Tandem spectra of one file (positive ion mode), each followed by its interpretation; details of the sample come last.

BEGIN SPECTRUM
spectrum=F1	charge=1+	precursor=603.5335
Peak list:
[603.5339,10000] precursor
[95.0852,6626] C7H11+
[109.1009,4604] C8H13+
[265.2524,4500] C18H33O+
[121.1011,4395] C9H13+
[135.1167,4290] C10H15+
[97.1009,3391] C7H13+
[149.1324,2362] C11H17+
[247.2420,2024] C18H31+
[111.1166,1885] C8H15+
[123.1167,1772] C9H15+
[107.0852,1375] C8H11+
[93.0695,1204] C7H9+
[163.1480,1138] C12H19+
END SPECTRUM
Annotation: Ion C39H71O4+, likely [M+H-H2O]+ of C39H72O5; structure open. Likely class: Glycerolipids. (p = 0.96). tR 48.2 min.

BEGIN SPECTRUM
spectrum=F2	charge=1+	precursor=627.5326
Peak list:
[627.5340,10000] precursor
[95.0853,3862] C7H11+
[121.1011,3721] C9H13+
[93.0696,3132] C7H9+
[109.1010,2693] C8H13+
[135.1169,2610] C10H15+
[107.0853,2494] C8H11+
[163.1480,2323] C12H19+
[265.2524,1799] C18H33O+
[97.1009,1620] C7H13+
[149.1323,1376] C11H17+
[123.1167,1145] C9H15+
[91.0539,1030] C7H7+
[119.0854,894] C9H11+
END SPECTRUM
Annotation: Ion C41H71O4+, likely [M+H-H2O]+ of C41H72O5; structure open. Likely class: Glycerolipids. (p = 0.99). tR 46.3 min.

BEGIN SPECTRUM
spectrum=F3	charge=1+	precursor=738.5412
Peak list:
[361.2737,10000] C23H37O3+
[378.2770,3892]
[280.2998,2004] C19H38N+
[203.1794,1805] C15H23+
[119.0854,1338] C9H11+
[184.0732,1234] C5H15NO4P+
[129.0546,1064] C6H9O3+
[133.1013,972] C10H13+
[95.0853,835] C7H11+
[121.1012,808] C9H13+
[269.2264,803] C20H29+
[91.0539,758] C7H7+
[105.0698,754] C8H9+
[93.0696,691] C7H9+
END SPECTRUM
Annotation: Composition C42H77NO7P+; not identified further. Likely class: Glycerophospholipids. (p = 1.00). tR 56.5 min.

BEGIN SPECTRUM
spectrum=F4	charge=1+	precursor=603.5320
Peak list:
[603.5347,10000] precursor
[95.0853,5757] C7H11+
[121.1011,4661] C9H13+
[265.2525,4614] C18H33O+
[135.1169,4563] C10H15+
[109.1010,3843] C8H13+
[97.1010,3257] C7H13+
[149.1325,2278] C11H17+
[247.2421,2080] C18H31+
[111.1167,1798] C8H15+
[123.1168,1611] C9H15+
[107.0854,1367] C8H11+
[93.0696,1338] C7H9+
[163.1481,873] C12H19+
END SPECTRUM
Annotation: Ion C39H71O4+, likely [M+H-H2O]+ of C39H72O5; structure open. Likely class: Glycerolipids. (p = 0.96). tR 56.6 min.

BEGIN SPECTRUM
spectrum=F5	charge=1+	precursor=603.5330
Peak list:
[603.5349,10000] precursor
[95.0853,4011] C7H11+
[109.1011,2795] C8H13+
[123.1168,1925] C9H15+
[263.2371,1423] C18H31O+
[97.1010,1187] C7H13+
[137.1325,947] C10H17+
[121.1012,864] C9H13+
[135.1170,735] C10H15+
[267.2683,717] C18H35O+
[107.0854,712] C8H11+
[93.0696,654] C7H9+
[111.1167,618] C8H15+
[175.1480,549] C13H19+
END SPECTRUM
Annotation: Ion C39H71O4+, likely [M+H-H2O]+ of C39H72O5; structure open. Likely class: Glycerolipids. (p = 0.92). tR 50.3 min.

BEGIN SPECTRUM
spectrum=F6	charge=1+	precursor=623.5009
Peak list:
[623.5036,10000] precursor
[337.2739,9839] C21H37O3+
[95.0853,2605] C7H11+
[203.1794,2451] C15H23+
[119.0855,2009] C9H11+
[133.1012,1880] C10H13+
[263.2369,1483] C18H31O+
[109.1010,1460] C8H13+
[121.1012,1455] C9H13+
[91.0539,1431] C7H7+
[105.0697,1409] C8H9+
[93.0696,1244] C7H9+
[147.1168,1200] C11H15+
[107.0854,1080] C8H11+
END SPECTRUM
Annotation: Ion C41H67O4+, likely [M+H-H2O]+ of C41H68O5; structure open. Likely class: Glycerolipids. (p = 0.93). tR 51.2 min.

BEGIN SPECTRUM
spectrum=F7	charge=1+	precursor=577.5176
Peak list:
[577.5189,10000] precursor
[95.0853,8745] C7H11+
[109.1010,5986] C8H13+
[97.1010,3623] C7H13+
[123.1167,2881] C9H15+
[265.2525,2820] C18H33O+
[135.1169,2769] C10H15+
[121.1011,2712] C9H13+
[239.2370,1588] C16H31O+
[111.1167,1564] C8H15+
[149.1325,1541] C11H17+
[247.2421,1235] C18H31+
[137.1325,1183] C10H17+
[93.0696,920] C7H9+
END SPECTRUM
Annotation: Composition C37H69O4+; not identified further. Likely class: Glycerolipids. (p = 1.00). tR 56.0 min.

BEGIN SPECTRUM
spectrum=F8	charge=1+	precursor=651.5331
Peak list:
[651.5342,10000] precursor
[95.0853,5454] C7H11+
[91.0539,4160] C7H7+
[131.0855,4153] C10H11+
[119.0854,3477] C9H11+
[117.0698,3120] C9H9+
[109.1010,3052] C8H13+
[105.0697,2871] C8H9+
[93.0695,2793] C7H9+
[145.1011,2566] C11H13+
[123.1166,1901] C9H15+
[133.1011,1881] C10H13+
[159.1169,1820] C12H15+
[97.1009,1786] C7H13+
END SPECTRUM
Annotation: Ion C43H71O4+, likely [M+H-H2O]+ of C43H72O5; structure open. Likely class: Glycerolipids. (p = 0.95). tR 50.2 min.

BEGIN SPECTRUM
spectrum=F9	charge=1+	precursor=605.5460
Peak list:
[605.5503,10000] precursor
[95.0853,8086] C7H11+
[109.1010,5947] C8H13+
[97.1009,4460] C7H13+
[121.1011,3804] C9H13+
[135.1168,3501] C10H15+
[265.2524,2815] C18H33O+
[123.1167,2795] C9H15+
[111.1167,2429] C8H15+
[149.1324,1805] C11H17+
[93.0695,1377] C7H9+
[247.2421,1225] C18H31+
[137.1324,1179] C10H17+
[107.0853,1060] C8H11+
END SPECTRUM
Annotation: Ion C39H73O4+, likely [M+H-H2O]+ of C39H74O5; structure open. Likely class: Glycerolipids. (p = 0.95). tR 54.0 min.

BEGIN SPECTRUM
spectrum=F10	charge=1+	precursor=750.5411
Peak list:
[361.2735,10000] C23H37O3+
[387.2892,6934] C25H39O3+
[390.2766,3999]
[292.2996,2167] C20H38N+
[203.1792,1960] C15H23+
[119.0854,1835] C9H11+
[364.2611,1346]
[133.1012,1320] C10H13+
[95.0852,1285] C7H11+
[91.0538,1183] C7H7+
[121.1011,1177] C9H13+
[105.0697,1115] C8H9+
[129.0545,1083] C6H9O3+
[93.0695,1046] C7H9+
END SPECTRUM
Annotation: Composition C43H77NO7P+; not identified further. Likely class: Glycerophospholipids. (p = 1.00). tR 55.7 min.

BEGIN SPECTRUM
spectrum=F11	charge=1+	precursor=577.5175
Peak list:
[577.5185,10000] precursor
[95.0853,3296] C7H11+
[109.1010,2394] C8H13+
[265.2526,1674] C18H33O+
[97.1010,1489] C7H13+
[239.2369,1172] C16H31O+
[123.1168,1100] C9H15+
[135.1168,964] C10H15+
[121.1011,886] C9H13+
[149.1325,661] C11H17+
[137.1325,618] C10H17+
[111.1167,605] C8H15+
[247.2422,545] C18H31+
[151.1482,458] C11H19+
END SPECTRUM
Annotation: Composition C37H69O4+; not identified further. (p = 1.00). tR 47.1 min.

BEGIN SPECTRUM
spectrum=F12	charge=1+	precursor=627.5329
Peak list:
[341.3049,10000] C21H41O3+
[627.5350,3728] precursor
[95.0853,3064] C7H11+
[119.0855,2301] C9H11+
[203.1795,1964] C15H23+
[91.0539,1930] C7H7+
[105.0698,1865] C8H9+
[133.1012,1750] C10H13+
[109.1011,1747] C8H13+
[123.1169,1104] C9H15+
[97.1010,1034] C7H13+
[93.0696,963] C7H9+
[395.3151,866] C24H43O4+
[131.0855,860] C10H11+
END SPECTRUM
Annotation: Ion C41H71O4+, likely [M+H-H2O]+ of C41H72O5; structure open. Likely class: Glycerolipids. (p = 0.95). tR 50.8 min.

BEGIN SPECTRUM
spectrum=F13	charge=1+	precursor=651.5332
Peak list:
[651.5345,10000] precursor
[95.0853,4419] C7H11+
[91.0539,3613] C7H7+
[131.0856,3464] C10H11+
[109.1011,2983] C8H13+
[119.0855,2825] C9H11+
[105.0698,2644] C8H9+
[93.0696,2588] C7H9+
[117.0699,2576] C9H9+
[145.1013,2131] C11H13+
[133.1013,1770] C10H13+
[341.3050,1724] C21H41O3+
[159.1169,1600] C12H15+
[123.1168,1517] C9H15+
END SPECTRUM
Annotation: Ion C43H71O4+, likely [M+H-H2O]+ of C43H72O5; structure open. Likely class: Glycerolipids. (p = 0.95). tR 48.0 min.

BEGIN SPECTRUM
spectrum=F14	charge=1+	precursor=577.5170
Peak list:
[577.5187,10000] precursor
[95.0853,3423] C7H11+
[109.1010,2499] C8H13+
[265.2526,1698] C18H33O+
[97.1010,1536] C7H13+
[123.1168,1216] C9H15+
[135.1169,1190] C10H15+
[239.2369,1171] C16H31O+
[121.1012,1108] C9H13+
[111.1167,801] C8H15+
[149.1325,694] C11H17+
[137.1325,659] C10H17+
[247.2421,610] C18H31+
[165.1637,400] C12H21+
END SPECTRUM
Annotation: Composition C37H69O4+; not identified further. Likely class: Glycerolipids. (p = 1.00). tR 49.3 min.

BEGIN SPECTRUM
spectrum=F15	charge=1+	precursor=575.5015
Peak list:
[575.5034,10000] precursor
[95.0852,4299] C7H11+
[109.1010,2717] C8H13+
[123.1167,1937] C9H15+
[263.2369,1533] C18H31O+
[239.2369,1104] C16H31O+
[137.1325,1083] C10H17+
[97.1009,885] C7H13+
[121.1011,811] C9H13+
[135.1168,786] C10H15+
[133.1012,773] C10H13+
[93.0695,712] C7H9+
[107.0852,633] C8H11+
[161.1324,562] C12H17+
END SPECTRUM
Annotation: Ion C37H67O4+, likely [M+H-H2O]+ of C37H68O5; structure open. Likely class: Glycerolipids. (p = 0.95). tR 53.7 min.

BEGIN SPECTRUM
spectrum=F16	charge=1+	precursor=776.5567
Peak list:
[387.2893,10000] C25H39O3+
[292.2997,5410] C20H38N+
[93.0695,3110] C7H9+
[91.0539,2971] C7H7+
[390.2766,2854]
[95.0853,2837] C7H11+
[184.0732,2693] C5H15NO4P+
[119.0854,2678] C9H11+
[105.0697,2522] C8H9+
[107.0853,2208] C8H11+
[131.0855,2003] C10H11+
[121.1011,1982] C9H13+
[133.1011,1844] C10H13+
[145.1010,1328] C11H13+
END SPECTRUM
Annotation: Composition C45H79NO7P+; not identified further. Likely class: Glycerophospholipids. (p = 0.99). tR 56.2 min.

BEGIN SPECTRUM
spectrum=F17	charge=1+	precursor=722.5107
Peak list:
[361.2741,10000] C23H37O3+
[362.2459,4258]
[264.2689,2544] C18H34N+
[203.1796,2273] C15H23+
[119.0856,1682] C9H11+
[129.0547,1440] C6H9O3+
[133.1014,1371] C10H13+
[91.0540,1234] C7H7+
[95.0854,1136] C7H11+
[105.0699,1100] C8H9+
[121.1012,1044] C9H13+
[93.0697,969] C7H9+
[269.2268,895] C20H29+
[131.0856,891] C10H11+
END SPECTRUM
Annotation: Composition C41H73NO7P+; not identified further. (p = 1.00). tR 52.3 min.

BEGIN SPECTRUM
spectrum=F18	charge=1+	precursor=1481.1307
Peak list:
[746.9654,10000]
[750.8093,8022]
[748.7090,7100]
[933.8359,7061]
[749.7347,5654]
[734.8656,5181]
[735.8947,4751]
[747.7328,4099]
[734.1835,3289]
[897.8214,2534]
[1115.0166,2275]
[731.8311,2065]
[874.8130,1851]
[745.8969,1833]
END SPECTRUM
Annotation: Not annotated. tR 54.8 min.

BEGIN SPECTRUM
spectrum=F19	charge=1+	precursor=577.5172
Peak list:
[95.0853,10000] C7H11+
[109.1010,6685] C8H13+
[97.1009,4019] C7H13+
[121.1011,3093] C9H13+
[135.1168,2944] C10H15+
[123.1167,2822] C9H15+
[577.5185,2795] precursor
[149.1325,1650] C11H17+
[111.1167,1531] C8H15+
[265.2525,1362] C18H33O+
[107.0854,1339] C8H11+
[93.0696,1255] C7H9+
[137.1325,1207] C10H17+
[247.2420,836] C18H31+
END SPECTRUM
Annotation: Composition C37H69O4+; not identified further. Likely class: Glycerolipids. (p = 1.00). tR 48.3 min.

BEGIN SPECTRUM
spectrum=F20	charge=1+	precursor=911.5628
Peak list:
[341.3044,10000] C21H41O3+
[367.2627,9048]
[311.2366,6650] C22H31O+
[651.5333,6436]
[293.2262,3176] C22H29+
[269.2261,2137] C20H29+
[184.0729,2068] C9H12O4+•
[385.2728,1587]
[669.5447,1375]
[395.3146,1193] C24H43O4+
[283.2418,1007] C21H31+
[213.1636,885] C16H21+
[199.1478,840] C15H19+
[227.1793,712] C17H23+
END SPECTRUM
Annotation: Ion C49H84O13P+, likely [M+H]+ of C49H83O13P; structure open. Likely class: Glycerophospholipids. (p = 0.94). tR 48.3 min.

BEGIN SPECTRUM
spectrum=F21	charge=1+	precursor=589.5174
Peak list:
[95.0852,10000] C7H11+
[109.1009,5742] C8H13+
[123.1165,2737] C9H15+
[93.0696,2302] C7H9+
[121.1012,2122] C9H13+
[97.1010,1952] C7H13+
[107.0855,1558] C8H11+
[135.1169,1293] C10H15+
[137.1326,1233] C10H17+
[589.5235,1140] precursor
[105.0695,847] C8H9+
[133.1011,839] C10H13+
[161.1324,833] C12H17+
[147.1166,815] C11H15+
END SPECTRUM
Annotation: Ion formula probably C38H69O4+. tR 47.0 min.

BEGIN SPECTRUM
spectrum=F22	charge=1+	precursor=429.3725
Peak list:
[429.3729,10000] precursor
[165.0911,8667] C10H13O2+
[163.1121,1693] C11H15O+
[205.1224,1180] C13H17O2+
[219.1382,999] C14H19O2+
[191.1069,816] C12H15O2+
[177.0911,657] C11H13O2+
[401.3424,621] C27H45O2+ (loss of C2H4)
[233.1537,581] C15H21O2+
[411.3624,513] C29H47O+ (loss of H2O)
[289.2165,486] C19H29O2+
[303.2322,481] C20H31O2+
[149.0963,445] C10H13O+
[175.1119,436] C12H15O+
END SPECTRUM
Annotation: Composition C29H49O2+; not identified further. Likely class: Prenol lipids. (p = 0.99). tR 56.1 min.

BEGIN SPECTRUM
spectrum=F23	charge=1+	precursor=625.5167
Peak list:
[625.5185,10000] precursor
[341.3047,3726] C21H41O3+
[339.2892,3630] C21H39O3+
[95.0853,1362] C7H11+
[119.0853,1208] C9H11+
[109.1011,1057] C8H13+
[121.1011,981] C9H13+
[91.0538,926] C7H7+
[131.0855,912] C10H11+
[133.1012,819] C10H13+
[203.1792,806] C15H23+
[105.0697,802] C8H9+
[93.0695,715] C7H9+
[117.0695,621] C9H9+
END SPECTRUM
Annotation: Ion C41H69O4+, likely [M+H-H2O]+ of C41H70O5; structure open. Likely class: Glycerolipids. (p = 0.94). tR 46.5 min.

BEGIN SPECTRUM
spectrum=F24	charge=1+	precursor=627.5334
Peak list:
[95.0852,10000] C7H11+
[91.0539,6177] C7H7+
[119.0855,6016] C9H11+
[105.0697,5630] C8H9+
[93.0695,5474] C7H9+
[109.1010,5288] C8H13+
[133.1012,4182] C10H13+
[121.1011,3921] C9H13+
[107.0852,3276] C8H11+
[131.0856,3074] C10H11+
[123.1167,2942] C9H15+
[135.1168,2554] C10H15+
[97.1010,2190] C7H13+
[117.0698,1982] C9H9+
END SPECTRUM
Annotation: Ion C41H71O4+, likely [M+H-H2O]+ of C41H72O5; structure open. Likely class: Glycerolipids. (p = 0.96). tR 47.5 min.

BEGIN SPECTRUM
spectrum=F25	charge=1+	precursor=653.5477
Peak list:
[653.5485,10000] precursor
[95.0853,3823] C7H11+
[131.0855,2778] C10H11+
[109.1010,2502] C8H13+
[91.0539,2495] C7H7+
[119.0855,2147] C9H11+
[93.0696,2051] C7H9+
[117.0697,1985] C9H9+
[145.1012,1793] C11H13+
[105.0697,1710] C8H9+
[97.1010,1422] C7H13+
[133.1012,1364] C10H13+
[159.1169,1301] C12H15+
[107.0853,1220] C8H11+
END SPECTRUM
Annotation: Composition C43H73O4+; not identified further. Likely class: Glycerolipids. (p = 0.98). tR 49.3 min.

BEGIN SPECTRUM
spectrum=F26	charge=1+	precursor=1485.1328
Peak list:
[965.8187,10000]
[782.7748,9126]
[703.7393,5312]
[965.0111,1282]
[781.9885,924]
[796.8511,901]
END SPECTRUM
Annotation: Unknown. tR 50.6 min.

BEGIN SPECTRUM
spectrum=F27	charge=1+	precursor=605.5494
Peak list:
[605.5508,10000] precursor
[95.0853,3171] C7H11+
[109.1010,2373] C8H13+
[97.1009,1807] C7H13+
[265.2526,1682] C18H33O+
[123.1167,1221] C9H15+
[135.1168,952] C10H15+
[111.1167,923] C8H15+
[121.1011,893] C9H13+
[267.2682,737] C18H35O+
[247.2421,599] C18H31+
[149.1325,586] C11H17+
[137.1326,567] C10H17+
[151.1481,393] C11H19+
END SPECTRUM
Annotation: Composition C39H73O4+; not identified further. Likely class: Glycerolipids. (p = 1.00). tR 52.8 min.

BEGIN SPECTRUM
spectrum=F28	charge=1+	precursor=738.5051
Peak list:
[129.0545,10000] C6H9O3+
[266.2840,4160] C18H36N+
[375.2525,2666] C23H35O4+
[184.0732,2069] C5H15NO4P+
[189.1639,1296] C14H21+
[119.0854,1206] C9H11+
[105.0696,1174] C8H9+
[344.1980,1107] C17H31NO4P+
[279.2677,1040] C19H35O+
[364.2612,922]
[93.0695,909] C7H9+
[91.0538,832] C7H7+
[121.1010,814] C9H13+
[97.0646,790] C6H9O+
END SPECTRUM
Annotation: Composition C41H73NO8P+; not identified further. Likely class: Glycerophospholipids. (p = 0.99). tR 47.2 min.

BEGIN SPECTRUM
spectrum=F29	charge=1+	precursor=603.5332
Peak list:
[603.5342,10000] precursor
[95.0852,4080] C7H11+
[109.1009,2898] C8H13+
[123.1167,1818] C9H15+
[97.1009,1378] C7H13+
[263.2367,1259] C18H31O+
[121.1011,1136] C9H13+
[137.1324,908] C10H17+
[135.1168,875] C10H15+
[107.0853,726] C8H11+
[93.0695,700] C7H9+
[149.1324,688] C11H17+
[111.1166,665] C8H15+
[163.1481,590] C12H19+
END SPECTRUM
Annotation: Ion C39H71O4+, likely [M+H-H2O]+ of C39H72O5; structure open. Likely class: Glycerolipids. (p = 0.92). tR 49.2 min.

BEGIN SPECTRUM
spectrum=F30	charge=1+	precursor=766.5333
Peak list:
[625.5190,10000] C41H69O4+
[184.0733,8179] C5H15NO4P+
[339.2896,4265] C21H39O3+
[95.0853,1648] C7H11+
[119.0855,1060] C9H11+
[109.1010,1044] C8H13+
[91.0540,969] C7H7+
[121.1012,880] C9H13+
[131.0856,870] C10H11+
[203.1794,844] C15H23+
[133.1013,830] C10H13+
[93.0696,732] C7H9+
[105.0698,710] C8H9+
[265.2525,701] C18H33O+
END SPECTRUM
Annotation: Composition C43H77NO8P+; not identified further. Likely class: Glycerophospholipids. (p = 0.99). tR 53.8 min.

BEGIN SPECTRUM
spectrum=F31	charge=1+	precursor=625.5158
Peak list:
[339.2895,10000] C21H39O3+
[625.5188,9463] precursor
[95.0853,5962] C7H11+
[119.0855,3860] C9H11+
[91.0539,3621] C7H7+
[109.1010,3599] C8H13+
[121.1012,3245] C9H13+
[105.0698,3069] C8H9+
[133.1013,3022] C10H13+
[93.0696,2908] C7H9+
[131.0856,2764] C10H11+
[135.1169,2434] C10H15+
[203.1794,2426] C15H23+
[107.0854,2095] C8H11+
END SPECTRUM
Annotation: Ion C41H69O4+, likely [M+H-H2O]+ of C41H70O5; structure open. Likely class: Glycerolipids. (p = 0.98). tR 53.9 min.

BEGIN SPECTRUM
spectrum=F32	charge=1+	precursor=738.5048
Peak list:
[597.4875,10000] C39H65O4+
[313.2737,7988] C19H37O3+
[184.0733,4595] C5H15NO4P+
[95.0853,1043] C7H11+
[239.2370,887] C16H31O+
[131.0856,882] C10H11+
[119.0855,819] C9H11+
[328.2635,806] C22H34NO+
[109.1010,726] C8H13+
[91.0540,698] C7H7+
[367.2842,646] C22H39O4+
[201.1641,631] C15H21+
[105.0698,620] C8H9+
[117.0699,616] C9H9+
END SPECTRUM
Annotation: Composition C41H73NO8P+; not identified further. Likely class: Glycerophospholipids. (p = 1.00). tR 51.0 min.

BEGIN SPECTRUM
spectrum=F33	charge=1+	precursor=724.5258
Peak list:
[361.2740,10000] C23H37O3+
[364.2612,4307]
[266.2844,2983] C18H36N+
[203.1795,2130] C15H23+
[119.0856,1866] C9H11+
[129.0547,1500] C6H9O3+
[133.1013,1410] C10H13+
[91.0540,1241] C7H7+
[95.0853,1127] C7H11+
[121.1012,1090] C9H13+
[105.0698,1072] C8H9+
[93.0696,1028] C7H9+
[269.2267,939] C20H29+
[131.0856,894] C10H11+
END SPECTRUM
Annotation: Composition C41H75NO7P+; not identified further. Likely class: Glycerophospholipids. (p = 1.00). tR 55.3 min.

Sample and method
Sample origin: Papio anubis
Acquired on: LTQ Orbitrap Velos (Thermo Scientific)
Material: fetal cardiac tissue
Project: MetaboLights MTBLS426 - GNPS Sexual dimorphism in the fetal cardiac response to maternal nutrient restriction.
